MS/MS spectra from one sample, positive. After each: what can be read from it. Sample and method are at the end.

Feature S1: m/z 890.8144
{"peaks": {"577.4641": 106,"589.5289": 144,"591.5190": [1000, "C37H69NO4+•"],"593.5174": 104,"603.5147": 547,"605.5101": 73,"617.5340": 127,"873.6871": 122}}
-> Ion formula C56H108NO6+; adduct and structure open. Likely class: Glycerolipids. tR 28.4 min.

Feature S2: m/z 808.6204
{"peaks": {"91.0540": [99, "C7H7+"],"93.0696": [82, "C7H9+"],"95.0853": [93, "C7H11+"],"97.0647": 34,"105.0697": [103, "C8H9+"],"107.0854": [70, "C8H11+"],"109.1011": [46, "C8H13+"],"117.0698": [62, "C9H9+"],"119.0854": [157, "C9H11+"],"121.1011": [84, "C9H13+"],"123.0804": 28,"129.0546": [109, "C6H9O3+"],"131.0854": [64, "C10H11+"],"133.1012": [104, "C10H13+"],"135.1168": [50, "C10H15+"],"145.1013": [48, "C11H13+"],"146.9820": 49,"147.1168": [66, "C11H15+"],"157.1013": [51, "C12H13+"],"159.1171": 34,"161.1325": 36,"171.1169": [51, "C13H15+"],"175.1480": 37,"184.0732": [91, "C5H15NO4P+"],"185.1326": 39,"189.1639": 28,"201.1637": 25,"203.1793": [195, "C15H23+"],"262.2530": 25,"269.2263": [91, "C20H29+"],"350.3781": [262, "C24H48N+"],"361.2739": [1000, "C23H37O3+"],"448.3548": [471, "C24H51NO4P+"],"522.3918": 24,"624.5685": 33,"625.5112": 35}}
-> Ion formula C47H87NO7P+; adduct and structure open. Likely class: Glycerophospholipids. tR 24.1 min.

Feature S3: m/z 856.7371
{"peaks": {"91.0539": [74, "C7H7+"],"93.0696": [150, "C7H9+"],"95.0853": [374, "C7H11+"],"97.1009": [77, "C7H13+"],"105.0696": [59, "C8H9+"],"107.0854": [138, "C8H11+"],"109.1010": [263, "C8H13+"],"111.1169": [46, "C8H15+"],"119.0855": [77, "C9H11+"],"121.1011": [275, "C9H13+"],"123.1168": [216, "C9H15+"],"133.1013": [111, "C10H13+"],"135.1168": [222, "C10H15+"],"137.1324": [91, "C10H17+"],"147.1168": [104, "C11H15+"],"149.1325": [145, "C11H17+"],"151.1481": [51, "C11H19+"],"161.1325": [114, "C12H17+"],"163.1481": [135, "C12H19+"],"173.1322": [47, "C13H17+"],"175.1485": [83, "C13H19+"],"205.1953": [67, "C15H25+"],"225.2215": [97, "C15H29O+"],"243.2108": [90, "C18H27+"],"245.2263": [69, "C18H29+"],"261.2210": [198, "C18H29O+"],"263.2368": [216, "C18H31O+"],"299.2578": [98, "C18H35O3+"],"337.2737": [348, "C21H37O3+"],"559.4725": [991, "C36H63O4+"],"561.4875": [1000, "C36H65O4+"],"571.4727": [63, "C37H63O4+"],"575.5034": [97, "C37H67O4+"],"585.4886": [55, "C38H65O4+"],"597.4880": [619, "C39H65O4+"],"599.5038": [429, "C39H67O4+"]}}
-> Lipid: TG 51:5 (C54H94O6, [M+NH4]+). tR 26.6 min.

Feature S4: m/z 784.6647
{"peaks": {"103.1152": 21,"124.9995": 33,"150.9695": 26,"162.8473": 26,"176.0625": 26,"184.0732": 989,"185.0762": 38,"236.2341": 30,"252.2677": [97, "C17H34N+"],"264.2686": [1000, "C18H34N+"],"273.2308": 26,"282.0486": 24,"282.2784": [135, "C18H36NO+"],"340.3549": 35,"364.2946": 46,"365.2885": 31,"393.3304": 33,"478.3105": 27,"604.5996": [53, "C40H78NO2+"],"658.1205": 30,"696.8967": 30,"706.0026": 28}}
-> HexCer 18:1;O2/22:0, C46H89NO8, [M+H]+; hexosylceramide by its class-specific fragments. tR 23.5 min.

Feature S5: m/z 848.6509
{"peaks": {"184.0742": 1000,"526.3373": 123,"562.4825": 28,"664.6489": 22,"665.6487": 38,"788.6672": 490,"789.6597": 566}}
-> ether phosphatidylcholine; PC O-42:6; C50H90NO7P; [M+H]+. tR 22.8 min.

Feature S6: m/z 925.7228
{"peaks": {"91.0538": 8,"93.0695": 9,"95.0852": [21, "C7H11+"],"105.0699": 6,"107.0854": 8,"109.1009": [13, "C8H13+"],"119.0855": 10,"121.1012": [12, "C9H13+"],"123.1168": 10,"133.1012": 11,"135.1170": 10,"147.1171": 8,"161.1329": 7,"163.1482": 6,"203.1791": [13, "C15H23+"],"263.2371": [23, "C18H31O+"],"303.2296": 10,"327.2292": [26, "C20H32NaO2+"],"337.2736": [54, "C21H37O3+"],"338.2769": 6,"573.4896": 6,"595.4697": 7,"599.5040": [114, "C39H67O4+"],"600.5074": 28,"619.4730": 7,"621.4852": 159,"622.4890": 31,"623.5032": 89,"624.5070": 24,"625.5182": 7,"645.4849": 286,"646.4901": 70,"647.5024": 17,"671.4982": 6,"925.7255": [1000, "precursor"]}}
-> C59H98NaO6+; most likely C59H98O6 as [M+Na]+. No structure assigned. Likely class: Glycerolipids. tR 26.7 min.

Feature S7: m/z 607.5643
{"peaks": {"95.0853": [269, "C7H11+"],"97.1010": [146, "C7H13+"],"109.1011": [201, "C8H13+"],"111.1168": [84, "C8H15+"],"123.1168": [132, "C9H15+"],"125.1324": [19, "C9H17+"],"137.1325": [62, "C10H17+"],"151.1484": [26, "C11H19+"],"165.1639": [17, "C12H21+"],"179.1796": 9,"193.1954": 9,"249.2578": [41, "C18H33+"],"267.2685": [139, "C18H35O+"],"285.2775": 6,"607.5664": [1000, "precursor"]}}
-> Ion formula C39H75O4+; adduct and structure open. Likely class: Glycerolipids. tR 25.0 min.

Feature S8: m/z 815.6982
{"peaks": {"184.0726": [1000, "C5H15NO4P+"],"797.7510": 232}}
-> Level 3: SM 42:1;O2 | C47H95N2O6P | [M+H]+. Sum composition; the individual chains are not resolved. tR 25.4 min.

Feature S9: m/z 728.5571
{"peaks": {"95.0853": [57, "C7H11+"],"97.1009": 22,"109.1010": 38,"121.1011": 23,"123.1168": 28,"133.1012": 22,"263.2369": 31,"294.3156": [122, "C20H40N+"],"337.2736": [1000, "C21H37O3+"],"339.2891": 35,"392.2925": [169, "C20H43NO4P+"]}}
-> Ion formula C41H79NO7P+; adduct and structure open. Likely class: Glycerophospholipids. tR 22.1 min.

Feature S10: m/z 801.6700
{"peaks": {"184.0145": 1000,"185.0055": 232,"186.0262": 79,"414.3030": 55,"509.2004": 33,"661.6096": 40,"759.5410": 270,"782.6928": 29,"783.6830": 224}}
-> Unknown. tR 22.8 min.

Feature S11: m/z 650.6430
{"peaks": {"95.0852": 30,"109.1010": 24,"264.2682": 38,"266.2838": [213, "C18H36N+"],"282.2790": [40, "C18H36NO+"],"284.2945": [397, "C18H38NO+"],"300.2896": [53, "C18H38NO2+"],"302.3050": [73, "C18H40NO2+"],"366.3725": 28,"614.6234": [82, "C42H80NO+"],"632.6334": [1000, "C42H82NO2+"],"650.6442": [142, "precursor"]}}
-> Ion formula C42H84NO3+; adduct and structure open. Likely class: Sphingolipids. tR 24.7 min.

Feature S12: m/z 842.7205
{"peaks": {"543.4529": 72,"545.4620": 484,"547.4919": [129, "C32H67O6+"],"571.4719": [127, "C37H63O4+"],"573.4944": 37,"599.4861": 298,"601.5428": 23,"807.6938": 85,"825.6923": [1000, "C53H93O6+"]}}
-> C53H96NO6+; most likely C53H92O6 as [M+NH4]+. No structure assigned. Likely class: Glycerolipids. tR 26.2 min.

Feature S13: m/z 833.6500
{"peaks": {"146.9818": [87, "C2H5NaO4P+"],"184.0733": 409,"185.0770": 94,"186.0779": 26,"610.5927": 23,"650.5849": 1000,"774.5768": [316, "C44H82NNaO6P+"],"833.6539": [46, "precursor"]}}
-> C47H91N2NaO6P+; most likely C47H91N2O6P as [M+Na]+. No structure assigned. Likely class: Sphingolipids. tR 22.6 min.

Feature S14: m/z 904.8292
{"peaks": {"95.0853": [169, "C7H11+"],"97.1009": [85, "C7H13+"],"109.1010": [114, "C8H13+"],"111.1168": [61, "C8H15+"],"121.1011": [73, "C9H13+"],"123.1167": [54, "C9H15+"],"135.1169": [85, "C10H15+"],"137.1326": 34,"149.1324": [54, "C11H17+"],"163.1482": 24,"239.2366": 23,"247.2418": [61, "C18H31+"],"265.2526": [189, "C18H33O+"],"266.2557": 27,"267.2683": 30,"293.2838": 39,"339.2887": 25,"341.3051": 24,"577.5194": [222, "C37H69O4+"],"578.5226": 69,"603.5349": [415, "C39H71O4+"],"604.5380": 150,"605.5498": [1000, "C39H73O4+"],"606.5541": 344,"631.5657": [210, "C41H75O4+"],"632.5690": 73}}
-> Lipid: TG 54:2 (C57H106O6, [M+NH4]+). tR 28.5 min.

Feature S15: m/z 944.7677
{"peaks": {"293.2033": 21,"311.2365": 35,"337.2739": [47, "C21H37O3+"],"597.5396": [177, "C44H69+"],"599.5467": 1000,"601.5626": 38,"623.5204": [123, "C45H67O+"],"625.5398": [43, "C38H73O6+"],"647.5369": [259, "C44H71O3+"],"649.5474": 50,"909.7879": 38,"927.7711": 515}}
-> Ion formula C61H102NO6+; adduct and structure open. Likely class: Glycerolipids. tR 26.4 min.

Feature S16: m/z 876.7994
{"peaks": {"577.5194": [1000, "C37H69O4+"],"603.5391": 590,"859.7433": 116}}
-> C55H106NO6+; most likely C55H102O6 as [M+NH4]+. No structure assigned. Likely class: Glycerolipids. tR 28.0 min.

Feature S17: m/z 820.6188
{"peaks": {"184.0733": [1000, "C5H15NO4P+"],"526.3524": 91,"552.3980": 34,"637.6602": 52,"760.6099": 133,"761.5923": 710}}
-> [M+H]+ of PC O-40:6, C48H86NO7P (rule-based lipid annotation). tR 21.6 min.

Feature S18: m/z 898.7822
{"peaks": {"93.0695": [45, "C7H9+"],"95.0852": [166, "C7H11+"],"97.1009": 36,"107.0853": [46, "C8H11+"],"109.1009": [108, "C8H13+"],"111.1166": 26,"119.0854": 24,"121.1010": [90, "C9H13+"],"123.1167": [82, "C9H15+"],"133.1011": [41, "C10H13+"],"135.1167": [66, "C10H15+"],"137.1323": [46, "C10H17+"],"147.1168": 25,"149.1324": [59, "C11H17+"],"151.1483": 31,"161.1327": 32,"163.1478": [45, "C12H19+"],"175.1481": [42, "C13H19+"],"245.2262": [55, "C18H29+"],"247.2421": [42, "C18H31+"],"263.2366": [149, "C18H31O+"],"265.2526": [93, "C18H33O+"],"319.2635": 23,"337.2737": [52, "C21H37O3+"],"339.2899": 30,"599.5035": [505, "C39H67O4+"],"601.5182": [1000, "C39H69O4+"]}}
-> Level 3: TG 54:5 | C57H100O6 | [M+NH4]+. tR 27.2 min.

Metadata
Source: Homo sapiens
Instrument: LTQ Velos ETD
Clinical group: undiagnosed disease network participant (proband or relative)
Method: LC-MS/MS lipidomics positive mode
Material: blood plasma
Data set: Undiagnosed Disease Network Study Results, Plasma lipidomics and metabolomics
